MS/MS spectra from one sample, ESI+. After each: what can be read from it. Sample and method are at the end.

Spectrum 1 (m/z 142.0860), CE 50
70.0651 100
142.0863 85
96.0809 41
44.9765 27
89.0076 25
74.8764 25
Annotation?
Ion formula C7H12NO2+; adduct and structure open. It comes off at 776 s.

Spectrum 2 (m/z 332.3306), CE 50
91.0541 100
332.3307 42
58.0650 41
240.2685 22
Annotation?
Ion formula C23H42N+; adduct and structure open. It comes off at 777 s.

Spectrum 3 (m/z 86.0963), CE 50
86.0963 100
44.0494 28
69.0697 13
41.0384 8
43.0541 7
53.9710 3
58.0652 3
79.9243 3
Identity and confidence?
Ion formula C5H12N+; adduct and structure open. Possibly formed in the source. It comes off at 778 s.

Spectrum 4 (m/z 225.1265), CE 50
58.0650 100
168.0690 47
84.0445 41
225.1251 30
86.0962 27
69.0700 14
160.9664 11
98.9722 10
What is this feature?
Ion formula C8H21N2O3S+; adduct and structure open. It comes off at 778 s.
Possible structures for C8H21N2O3S [M]+ (probability): 3-aminopropyl-dimethyl-(3-sulfopropyl)azanium, C[N+](C)(CCCN)CCCS(=O)(=O)O, p=0.30 | not listed, p=0.70

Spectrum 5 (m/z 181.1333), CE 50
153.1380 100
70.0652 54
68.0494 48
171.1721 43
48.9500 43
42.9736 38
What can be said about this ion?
Ion formula C10H17N2O+; adduct and structure open. It comes off at 778 s.

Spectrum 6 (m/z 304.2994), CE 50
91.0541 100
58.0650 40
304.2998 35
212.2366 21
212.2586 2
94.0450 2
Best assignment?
Fragments: 91.0541 C7H7+, 58.0650 C3H8N+. Benzododecinium, CCCCCCCCCCCC[N+](C)(C)Cc1ccccc1 or a close isomer (C21H38N, [M]+). It comes off at 779 s.
Possible structures for C21H38N [M]+ (probability): Benzododecinium, CCCCCCCCCCCC[N+](C)(C)Cc1ccccc1, p=0.97 | not listed, p=0.03

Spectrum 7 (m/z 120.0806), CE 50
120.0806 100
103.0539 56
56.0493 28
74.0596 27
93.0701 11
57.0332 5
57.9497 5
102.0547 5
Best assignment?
Fragments: 103.0539 C8H7+, 56.0493 C3H6N+. Ion formula C8H10N+; adduct and structure open. Possibly formed in the source. It comes off at 779 s.

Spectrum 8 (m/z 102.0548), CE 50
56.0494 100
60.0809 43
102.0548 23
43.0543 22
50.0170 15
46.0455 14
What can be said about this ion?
Assigned ions: 56.0494 C3H6N+, 43.0543 C3H7+. Ion formula C4H8NO2+; adduct and structure open. Possibly formed in the source. It comes off at 779 s.

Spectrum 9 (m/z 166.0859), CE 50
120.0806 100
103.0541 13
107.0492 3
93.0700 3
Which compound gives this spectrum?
Best structure, with high confidence: Phenylalanine, NC(Cc1ccccc1)C(=O)O (C9H11NO2, [M+H]+). It comes off at 780 s.
Possible structures for C9H11NO2 [M+H]+ (probability): Phenylalanine, NC(Cc1ccccc1)C(=O)O, p=0.95 | not listed, p=0.05

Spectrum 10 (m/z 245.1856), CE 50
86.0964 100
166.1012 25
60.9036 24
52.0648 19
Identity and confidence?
Ion formula C12H25N2O3+; adduct and structure open. Class: Carboxylic acids and derivatives. It comes off at 780 s.
Possible structures for C12H24N2O3 [M+H]+ (probability): Leucylleucine, CC(C)CC(N)C(=O)NC(CC(C)C)C(=O)O, p=0.26 | not listed, p=0.74

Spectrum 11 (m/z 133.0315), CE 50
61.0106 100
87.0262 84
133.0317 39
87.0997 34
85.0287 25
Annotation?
Assigned ions: 87.0262 C4H7S+, 85.0287 C4H5O2+, 61.0106 C2H5S+. Ion formula C5H9O2S+; adduct and structure open. It comes off at 780 s.

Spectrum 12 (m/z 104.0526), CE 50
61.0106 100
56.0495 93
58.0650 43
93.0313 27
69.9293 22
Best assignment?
Peaks explained: 61.0106 C2H5S+, 58.0650 C3H8N+, 56.0495 C3H6N+. Ion formula C4H10NS+; adduct and structure open. Possibly formed in the source. It comes off at 780 s.

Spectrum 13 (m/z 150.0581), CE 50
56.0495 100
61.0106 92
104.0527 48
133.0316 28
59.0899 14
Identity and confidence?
Peaks explained: 61.0106 C2H5S+, 56.0495 C3H6N+. Best structure, with high confidence: Methionine, CSCCC(N)C(=O)O (C5H11NO2S, [M+H]+). It comes off at 781 s.
Possible structures for C5H11NO2S [M+H]+ (probability): Methionine, CSCCC(N)C(=O)O, p=0.90 | not listed, p=0.10

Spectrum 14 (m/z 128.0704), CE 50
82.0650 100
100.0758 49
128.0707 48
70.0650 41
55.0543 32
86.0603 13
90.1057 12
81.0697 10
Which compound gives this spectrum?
Assigned ions: 100.0758 C5H10NO+, 82.0650 C5H8N+, 70.0650 C4H8N+. Ion formula C6H10NO2+; adduct and structure open. It comes off at 781 s.

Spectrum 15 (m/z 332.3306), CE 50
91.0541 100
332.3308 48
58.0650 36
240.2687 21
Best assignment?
Ion formula C23H42N+; adduct and structure open. It comes off at 781 s.

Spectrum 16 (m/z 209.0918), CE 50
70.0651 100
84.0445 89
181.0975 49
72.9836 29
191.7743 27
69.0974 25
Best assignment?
Assigned ions: 181.0975 C9H13N2O2+, 84.0445 C4H6NO+, 70.0651 C4H8N+. Ion formula C10H13N2O3+; adduct and structure open. It comes off at 782 s.
Possible structures (probability): 1,7-diazatricyclo[7.3.0.03,7]dodecane-2,6,8-trione, O=C1C2CCC(=O)N2C(=O)C2CCCN12 as [M+H]+, p=0.21 | Cyclo(Pro-Glu), O=C(O)CCC1NC(=O)C2CCCN2C1=O as [M+H-H2O]+, p=0.10 | PyroGlu-Pro, O=C1CCC(C(=O)N2CCCC2C(=O)O)N1 as [M+H-H2O]+, p=0.06 | not listed, p=0.63

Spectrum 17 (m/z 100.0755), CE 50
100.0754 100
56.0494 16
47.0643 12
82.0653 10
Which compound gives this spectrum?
Ion formula C5H10NO+; adduct and structure open. It comes off at 782 s.

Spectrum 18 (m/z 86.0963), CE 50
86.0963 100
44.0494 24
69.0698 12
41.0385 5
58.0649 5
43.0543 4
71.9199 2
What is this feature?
Ion formula C5H12N+; adduct and structure open. Possibly formed in the source. It comes off at 782 s.

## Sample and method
MS platform: Thermo Orbitrap Exploris 240
Run type: blank
Sample metadata: material: Bacterial cells
Data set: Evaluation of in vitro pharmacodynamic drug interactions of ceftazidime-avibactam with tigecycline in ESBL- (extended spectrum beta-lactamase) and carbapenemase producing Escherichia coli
